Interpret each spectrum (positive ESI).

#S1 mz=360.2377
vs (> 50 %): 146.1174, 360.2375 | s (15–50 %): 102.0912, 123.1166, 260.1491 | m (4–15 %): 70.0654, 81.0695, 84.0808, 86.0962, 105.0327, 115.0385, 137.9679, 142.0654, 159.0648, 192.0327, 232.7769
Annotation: Ion formula C18H34NO6+; adduct and structure open. Confidence 0.99. It comes off at 2.4 min.
Peak formulas, by exact mass: 70.0654 C4H8N+; 81.0695 C6H9+; 84.0808 C5H10N+; 86.0962 C5H12N+; 102.0912 C5H12NO+; 105.0327 C7H5O+; 115.0385 C5H7O3+; 123.1166 C9H15+; 142.0654 C10H8N+; 146.1174 C7H16NO2+; 159.0648 C7H11O4+; 260.1491 C12H22NO5+ (C6H12O lost); 360.2375 precursor

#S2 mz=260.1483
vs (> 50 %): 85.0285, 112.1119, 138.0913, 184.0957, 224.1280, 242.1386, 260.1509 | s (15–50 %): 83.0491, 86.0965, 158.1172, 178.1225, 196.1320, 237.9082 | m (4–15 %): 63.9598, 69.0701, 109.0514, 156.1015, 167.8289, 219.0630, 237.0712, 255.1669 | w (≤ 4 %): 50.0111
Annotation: C12H22NO5+; most likely C12H21NO5 as [M+H]+. No structure assigned. Confidence 0.94. It comes off at 2.7 min.
Peak formulas, by exact mass: 69.0701 C5H9+ (C7H13NO5 lost); 83.0491 C5H7O+ (C7H15NO4 lost); 85.0285 C4H5O2+ (C8H17NO3 lost); 86.0965 C5H12N+ (C7H10O5 lost); 112.1119 C7H14N+ (C5H8O5 lost); 138.0913 C8H12NO+ (C4H10O4 lost); 156.1015 C8H14NO2+ (C4H8O3 lost); 158.1172 C8H16NO2+ (C4H6O3 lost); 178.1225 C11H16NO+ (CH6O4 lost); 184.0957 C9H14NO3+ (C3H8O2 lost); 224.1280 C12H18NO3+ (2 H2O lost); 242.1386 C12H20NO4+ (H2O lost); 260.1509 precursor

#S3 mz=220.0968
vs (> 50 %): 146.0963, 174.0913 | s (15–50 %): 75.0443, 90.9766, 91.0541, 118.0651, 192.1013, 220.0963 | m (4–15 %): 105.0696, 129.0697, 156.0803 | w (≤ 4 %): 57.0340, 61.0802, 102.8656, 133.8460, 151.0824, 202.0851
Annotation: Ion formula C12H14NO3+; adduct and structure open. Confidence 1.00. It comes off at 3.1 min.
Peak formulas, by exact mass: 75.0443 C3H7O2+ (C9H7NO lost); 91.0541 C7H7+ (C5H7NO3 lost); 105.0696 C8H9+ (C4H5NO3 lost); 118.0651 C8H8N+ (C4H6O3 lost); 129.0697 C10H9+ (C2H5NO3 lost); 146.0963 C10H12N+ (C2H2O3 lost); 156.0803 C11H10N+ (CH2O2 + H2O lost); 174.0913 C11H12NO+ (CH2O2 lost); 192.1013 C11H14NO2+ (CO lost); 220.0963 precursor

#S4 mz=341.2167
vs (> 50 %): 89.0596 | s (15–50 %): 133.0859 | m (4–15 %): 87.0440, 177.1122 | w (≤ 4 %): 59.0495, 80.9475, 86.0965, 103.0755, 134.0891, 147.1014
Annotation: C15H33O8+; most likely C15H32O8 as [M+H]+. No structure assigned. Confidence 0.99. It comes off at 2.5 min.
Peak formulas, by exact mass: 87.0440 C4H7O2+; 89.0596 C4H9O2+; 133.0859 C6H13O3+; 177.1122 C8H17O4+ (C7H16O4 lost)
Possible structures for C15H32O8 [M+H]+ (probability): CC(O)COCCOCCOCCOCCOCCOCCO (0.26); COCCOCCOCCOCCOCCOCCOCCO (0.21); OCCCOCCOCCOCCOCCOCCOCCO (0.10); CC(CO)OCCOCCOCCOCCOCCOCCO (in silico) (0.08); none of these (0.35)

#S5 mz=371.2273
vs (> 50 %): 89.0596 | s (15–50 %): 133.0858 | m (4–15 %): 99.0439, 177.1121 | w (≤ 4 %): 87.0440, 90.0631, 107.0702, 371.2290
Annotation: Ion formula C16H35O9+; adduct and structure open. Likely class: Organooxygen compounds. Confidence 0.99. It comes off at 2.4 min.
Peak formulas, by exact mass: 89.0596 C4H9O2+; 99.0439 C5H7O2+; 133.0858 C6H13O3+; 177.1121 C8H17O4+ (C8H18O5 lost); 371.2290 precursor

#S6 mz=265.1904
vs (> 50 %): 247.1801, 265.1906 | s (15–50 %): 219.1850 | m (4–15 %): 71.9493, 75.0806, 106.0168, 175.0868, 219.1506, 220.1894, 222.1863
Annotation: Ion formula C15H25N2O2+; adduct and structure open. Confidence 0.93. It comes off at 3.2 min.
Peak formulas, by exact mass: 75.0806 C4H11O+ (C11H14N2O lost); 219.1850 C14H23N2+ (CH2O2 lost); 247.1801 C15H23N2O+ (H2O lost); 265.1906 precursor

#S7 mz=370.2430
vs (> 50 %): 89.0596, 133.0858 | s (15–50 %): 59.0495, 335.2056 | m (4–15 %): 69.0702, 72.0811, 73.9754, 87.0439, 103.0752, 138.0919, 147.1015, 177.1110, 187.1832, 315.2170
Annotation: C16H36NO8+; most likely C16H32O8 as [M+NH4]+. No structure assigned. Likely class: Organooxygen compounds. Confidence 0.96. It comes off at 3.1 min.
Peak formulas, by exact mass: 59.0495 C3H7O+; 69.0702 C5H9+; 87.0439 C4H7O2+; 89.0596 C4H9O2+; 103.0752 C5H11O2+; 133.0858 C6H13O3+; 147.1015 C7H15O3+; 335.2056 C16H31O7+ (H2O + NH3 lost)
Possible structures for C16H32O8 [M+NH4]+ (probability): 1,4,7,10,13,16,19,22-octaoxacyclotetracosane, C1COCCOCCOCCOCCOCCOCCOCCO1 (0.12); OC1CCOCCOCCOCCOCCOCCOCCOC1 (in silico) (0.06); 9,19-dimethyl-1,4,7,11,14,17-hexaoxacycloicosane-9,19-diol, CC1(O)COCCOCCOCC(C)(O)COCCOCCOC1 (0.06); none of these (0.76)

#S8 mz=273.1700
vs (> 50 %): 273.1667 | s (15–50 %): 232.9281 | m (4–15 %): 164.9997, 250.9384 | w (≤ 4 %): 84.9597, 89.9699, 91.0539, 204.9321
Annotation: Unknown. It comes off at 2.8 min.

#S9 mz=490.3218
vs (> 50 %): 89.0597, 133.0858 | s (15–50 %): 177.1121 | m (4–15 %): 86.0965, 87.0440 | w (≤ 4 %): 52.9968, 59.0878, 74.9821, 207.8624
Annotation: C21H48NO11+; most likely C21H44O11 as [M+NH4]+. No structure assigned. Likely class: Organooxygen compounds. Confidence 0.99. It comes off at 2.9 min.
Peak formulas, by exact mass: 87.0440 C4H7O2+; 89.0597 C4H9O2+; 133.0858 C6H13O3+; 177.1121 C8H17O4+
Possible structures for C21H44O11 [M+NH4]+ (probability): COCCOCCOCCOCCOCCOCCOCCOCCOCCOCCO (0.30); OCCOCCOCCOCCOCCCOCCOCCOCCOCCOCCO (in silico) (0.03); CC(O)COCCOCCOCCOCCOCCOCCOCCOCCOCCO (0.03); none of these (0.64)

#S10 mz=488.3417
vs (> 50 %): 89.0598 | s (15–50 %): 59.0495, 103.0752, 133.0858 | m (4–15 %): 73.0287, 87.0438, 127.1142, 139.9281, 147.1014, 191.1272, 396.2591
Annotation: C22H50NO10+; most likely C22H46O10 as [M+NH4]+. No structure assigned. Confidence 0.98. It comes off at 3.5 min.
Peak formulas, by exact mass: 59.0495 C3H7O+; 73.0287 C3H5O2+; 87.0438 C4H7O2+; 89.0598 C4H9O2+; 103.0752 C5H11O2+; 133.0858 C6H13O3+; 147.1014 C7H15O3+; 191.1272 C9H19O4+
Possible structures for C22H46O10 [M+NH4]+ (probability): CCCOCCOCCOCCOCCOCCOCCOCCOCCOCCOC (0.28); COCCOCCOCCOCCOCCOCCOCCOCCOCCOC(C)C (0.11); none of these (0.61)

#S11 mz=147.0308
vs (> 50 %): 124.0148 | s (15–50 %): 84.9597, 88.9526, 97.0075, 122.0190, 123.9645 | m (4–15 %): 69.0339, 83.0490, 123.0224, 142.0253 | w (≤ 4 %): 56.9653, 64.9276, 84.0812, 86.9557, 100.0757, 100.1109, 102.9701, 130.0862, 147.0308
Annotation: No confident match or formula. It comes off at 2.8 min.

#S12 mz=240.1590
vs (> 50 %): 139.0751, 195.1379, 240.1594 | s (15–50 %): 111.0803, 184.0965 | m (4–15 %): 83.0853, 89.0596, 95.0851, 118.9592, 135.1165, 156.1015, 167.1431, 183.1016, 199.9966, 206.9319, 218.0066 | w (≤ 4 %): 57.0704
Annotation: C13H22NO3+; most likely C13H21NO3 as [M+H]+. No structure assigned. Confidence 0.90. It comes off at 3.8 min.
Peak formulas, by exact mass: 83.0853 C6H11+ (C7H11NO3 lost); 95.0851 C7H11+ (C6H11NO3 lost); 111.0803 C7H11O+ (C6H11NO2 lost); 135.1165 C10H15+ (C3H7NO3 lost); 139.0751 C8H11O2+ (C5H11NO lost); 156.1015 C8H14NO2+ (C5H8O lost); 167.1431 C11H19O+ (C2H3NO2 lost); 183.1016 C10H15O3+ (C3H7N lost); 184.0965 C9H14NO3+ (C4H8 lost); 195.1379 C12H19O2+ (CH3NO lost); 240.1594 precursor
Possible structures for C13H21NO3 [M+H]+ (probability): CCC1C(=O)NC(=O)CC12CCOC(C)(C)C2 (0.16); CC1CC2(CCO1)CC(=O)NC(=O)C2C(C)C (0.07); none of these (0.77)

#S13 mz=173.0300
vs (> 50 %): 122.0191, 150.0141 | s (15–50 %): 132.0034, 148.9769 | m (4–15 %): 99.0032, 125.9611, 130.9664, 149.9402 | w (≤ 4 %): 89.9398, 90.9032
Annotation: No confident match or formula. It comes off at 3.3 min.

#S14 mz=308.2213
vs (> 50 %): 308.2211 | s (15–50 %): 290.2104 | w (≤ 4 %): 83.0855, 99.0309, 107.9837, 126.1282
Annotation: C18H30NO3+; most likely C18H29NO3 as [M+H]+. No structure assigned. Confidence 0.84. It comes off at 4.0 min.
Peak formulas, by exact mass: 83.0855 C6H11+; 126.1282 C8H16N+ (C10H14O3 lost); 290.2104 C18H28NO2+ (H2O lost); 308.2211 precursor
Possible structures for C18H29NO3 [M+H]+ (probability): O=C(O)CC1(CN2CC3(CCCCC3)CC2=O)CCCCC1 (0.14); none of these (0.86)

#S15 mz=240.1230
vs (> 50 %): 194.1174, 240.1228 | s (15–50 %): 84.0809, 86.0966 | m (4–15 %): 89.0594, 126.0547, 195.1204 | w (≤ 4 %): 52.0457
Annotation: C12H18NO4+; most likely C12H17NO4 as [M+H]+. No structure assigned. Confidence 0.84. It comes off at 2.9 min.
Peak formulas, by exact mass: 84.0809 C5H10N+ (C7H8O4 lost); 86.0966 C5H12N+ (C7H6O4 lost); 89.0594 C4H9O2+ (C8H9NO2 lost); 126.0547 C6H8NO2+ (C6H10O2 lost); 194.1174 C11H16NO2+ (CH2O2 lost); 240.1228 precursor

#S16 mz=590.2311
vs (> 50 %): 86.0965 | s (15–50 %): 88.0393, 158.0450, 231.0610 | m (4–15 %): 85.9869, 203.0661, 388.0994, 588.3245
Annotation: C23H36N5O13+; most likely C23H35N5O13 as [M+H]+. No structure assigned. Confidence 0.96. It comes off at 2.1 min.
Peak formulas, by exact mass: 85.9869 C2NO3+; 86.0965 C5H12N+; 88.0393 C3H6NO2+; 158.0450 C6H8NO4+; 203.0661 C7H11N2O5+; 231.0610 C8H11N2O6+; 388.0994 C14H18N3O10+
Possible structures for C23H35N5O13 [M+H]+ (probability): CCC(C)C(NC(=O)C(CC(=O)O)NC(=O)C(CC(=O)O)NC(=O)C(CC(=O)O)NC(C)=O)C(=O)NC(C)C(=O)O (in silico) (0.19); none of these (0.81)

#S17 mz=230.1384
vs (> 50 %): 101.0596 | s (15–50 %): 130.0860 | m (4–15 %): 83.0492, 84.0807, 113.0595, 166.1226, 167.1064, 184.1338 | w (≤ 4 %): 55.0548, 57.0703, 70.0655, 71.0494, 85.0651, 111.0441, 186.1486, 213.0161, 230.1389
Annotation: C11H20NO4+; most likely C11H19NO4 as [M+H]+. No structure assigned. Likely class: Carboxylic acids and derivatives. Confidence 0.81. It comes off at 2.5 min.
Peak formulas, by exact mass: 83.0492 C5H7O+ (C6H13NO3 lost); 84.0807 C5H10N+ (C6H10O4 lost); 101.0596 C5H9O2+ (C6H11NO2 lost); 113.0595 C6H9O2+ (C5H11NO2 lost); 130.0860 C6H12NO2+ (C5H8O2 lost); 166.1226 C10H16NO+ (CH2O2 + H2O lost); 167.1064 C10H15O2+ (CH5NO2 lost); 184.1338 C10H18NO2+ (CH2O2 lost); 230.1389 precursor

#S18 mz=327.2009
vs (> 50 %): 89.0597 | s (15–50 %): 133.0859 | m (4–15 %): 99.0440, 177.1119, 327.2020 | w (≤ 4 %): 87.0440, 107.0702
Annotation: Ion formula C14H31O8+; adduct and structure open. Likely class: Organooxygen compounds. Confidence 1.00. It comes off at 2.1 min.
Peak formulas, by exact mass: 89.0597 C4H9O2+; 99.0440 C5H7O2+; 133.0859 C6H13O3+ (C8H18O5 lost); 177.1119 C8H17O4+ (C6H14O4 lost); 327.2020 precursor

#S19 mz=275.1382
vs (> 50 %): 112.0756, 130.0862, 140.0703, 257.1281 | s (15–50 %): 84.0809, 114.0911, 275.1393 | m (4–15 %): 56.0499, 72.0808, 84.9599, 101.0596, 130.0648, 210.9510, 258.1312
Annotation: C15H19N2O3+; most likely C15H18N2O3 as [M+H]+. No structure assigned. Confidence 0.96. It comes off at 2.4 min.
Peak formulas, by exact mass: 56.0499 C3H6N+; 72.0808 C4H10N+; 84.0809 C5H10N+ (C10H9NO3 lost); 101.0596 C5H9O2+ (C10H10N2O lost); 112.0756 C6H10NO+ (C9H9NO2 lost); 114.0911 C6H12NO+ (C9H7NO2 lost); 130.0648 C9H8N+ (C6H11NO3 lost); 130.0862 C6H12NO2+ (C9H7NO lost); 140.0703 C7H10NO2+ (C8H9NO lost); 257.1281 C15H17N2O2+ (H2O lost); 275.1393 precursor
Possible structures for C15H18N2O3 [M+H]+ (probability): O=C(O)CCCCNCC(=O)c1c[nH]c2ccccc12 (in silico) (0.10); none of these (0.90)

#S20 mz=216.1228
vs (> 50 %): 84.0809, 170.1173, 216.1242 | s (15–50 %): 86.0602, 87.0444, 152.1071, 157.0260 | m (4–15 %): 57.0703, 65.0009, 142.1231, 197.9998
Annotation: C10H18NO4+; most likely C10H17NO4 as [M+H]+. No structure assigned. Confidence 0.97. It comes off at 2.1 min.
Peak formulas, by exact mass: 57.0703 C4H9+ (C6H9NO4 lost); 84.0809 C5H10N+ (C5H8O4 lost); 86.0602 C4H8NO+ (C6H10O3 lost); 87.0444 C4H7O2+ (C6H11NO2 lost); 142.1231 C8H16NO+ (C2H2O3 lost); 152.1071 C9H14NO+ (CH2O2 + H2O lost); 170.1173 C9H16NO2+ (CH2O2 lost); 216.1242 precursor

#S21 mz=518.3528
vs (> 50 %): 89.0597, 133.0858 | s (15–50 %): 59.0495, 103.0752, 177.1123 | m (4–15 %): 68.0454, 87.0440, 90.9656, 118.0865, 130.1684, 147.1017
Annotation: C23H52NO11+; most likely C23H48O11 as [M+NH4]+. No structure assigned. Confidence 0.97. It comes off at 3.3 min.
Peak formulas, by exact mass: 59.0495 C3H7O+; 87.0440 C4H7O2+; 89.0597 C4H9O2+; 103.0752 C5H11O2+; 133.0858 C6H13O3+; 147.1017 C7H15O3+; 177.1123 C8H17O4+

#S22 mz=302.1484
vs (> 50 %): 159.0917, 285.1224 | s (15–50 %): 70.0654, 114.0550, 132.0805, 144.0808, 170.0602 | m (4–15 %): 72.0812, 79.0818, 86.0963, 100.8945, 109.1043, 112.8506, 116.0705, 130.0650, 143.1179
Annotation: [M+H]+ of C16H19N3O3: trp-pro, NC(Cc1c[nH]c2ccccc12)C(=O)N1CCCC1C(=O)O, or an isomer much like it. Confidence 0.92. It comes off at 2.5 min.
Peak formulas, by exact mass: 70.0654 C4H8N+; 72.0812 C4H10N+; 86.0963 C5H12N+; 114.0550 C5H8NO2+ (C11H12N2O lost); 116.0705 C5H10NO2+ (C11H10N2O lost); 130.0650 C9H8N+ (C7H12N2O3 lost); 132.0805 C9H10N+ (C7H10N2O3 lost); 143.1179 C7H15N2O+ (C9H5NO2 lost); 144.0808 C10H10N+ (C6H10N2O3 lost); 159.0917 C10H11N2+ (C6H9NO3 lost); 170.0602 C11H8NO+ (C5H12N2O2 lost); 285.1224 C16H17N2O3+ (NH3 lost)
Possible structures for C16H19N3O3 [M+H]+ (probability): trp-pro, NC(Cc1c[nH]c2ccccc12)C(=O)N1CCCC1C(=O)O (0.92); none of these (0.08)

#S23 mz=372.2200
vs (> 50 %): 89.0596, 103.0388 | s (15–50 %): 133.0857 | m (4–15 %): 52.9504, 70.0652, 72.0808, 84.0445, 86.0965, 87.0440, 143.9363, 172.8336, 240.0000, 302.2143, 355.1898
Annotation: Formula only (level 4): ion C19H34NO4S+; adduct uncertain. It comes off at 2.5 min.
Peak formulas, by exact mass: 70.0652 C4H8N+; 72.0808 C4H10N+; 84.0445 C4H6NO+; 86.0965 C5H12N+; 87.0440 C4H7O2+; 103.0388 C4H7O3+; 302.2143 C16H32NO2S+ (C3H2O2 lost)

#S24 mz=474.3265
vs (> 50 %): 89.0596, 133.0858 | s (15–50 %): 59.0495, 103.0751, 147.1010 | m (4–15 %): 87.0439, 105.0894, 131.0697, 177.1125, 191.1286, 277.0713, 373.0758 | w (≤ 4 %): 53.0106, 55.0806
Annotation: C21H48NO10+; most likely C21H44O10 as [M+NH4]+. No structure assigned. Likely class: Organooxygen compounds. Confidence 0.99. It comes off at 3.3 min.
Peak formulas, by exact mass: 59.0495 C3H7O+; 87.0439 C4H7O2+; 89.0596 C4H9O2+; 103.0751 C5H11O2+; 131.0697 C6H11O3+; 133.0858 C6H13O3+; 147.1010 C7H15O3+; 177.1125 C8H17O4+; 191.1286 C9H19O4+
Possible structures for C21H44O10 [M+NH4]+ (probability): CCOCCOCCOCCOCCOCCOCCOCCOCCOCCOC (0.12); none of these (0.88)

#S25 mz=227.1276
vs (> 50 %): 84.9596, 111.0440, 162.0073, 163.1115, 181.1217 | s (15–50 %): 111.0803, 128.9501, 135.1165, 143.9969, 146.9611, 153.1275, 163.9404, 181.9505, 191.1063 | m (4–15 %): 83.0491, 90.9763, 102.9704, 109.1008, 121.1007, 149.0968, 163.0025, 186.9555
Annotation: Ion formula C12H19O4+; adduct and structure open. Another ion of the same compound would help confirm this. Confidence 0.98. It comes off at 3.5 min.
Peak formulas, by exact mass: 83.0491 C5H7O+ (C7H12O3 lost); 109.1008 C8H13+ (C4H6O4 lost); 111.0440 C6H7O2+ (C6H12O2 lost); 111.0803 C7H11O+ (C5H8O3 lost); 121.1007 C9H13+ (C3H6O4 lost); 135.1165 C10H15+ (C2H4O4 lost); 149.0968 C10H13O+ (C2H6O3 lost); 153.1275 C10H17O+ (C2H2O3 lost); 163.1115 C11H15O+ (CH2O2 + H2O lost); 181.1217 C11H17O2+ (CH2O2 lost); 191.1063 C12H15O2+ (2 H2O lost)

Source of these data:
Sample origin: Homo sapiens
Acquired on: Q Exactive
Preparation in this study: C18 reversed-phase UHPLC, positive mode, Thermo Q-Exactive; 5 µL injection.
Method: C18 reversed-phase, positive mode, Q Exactive
Time: 10:00
Study: SEED - - part 1 Jan 2018
Accession: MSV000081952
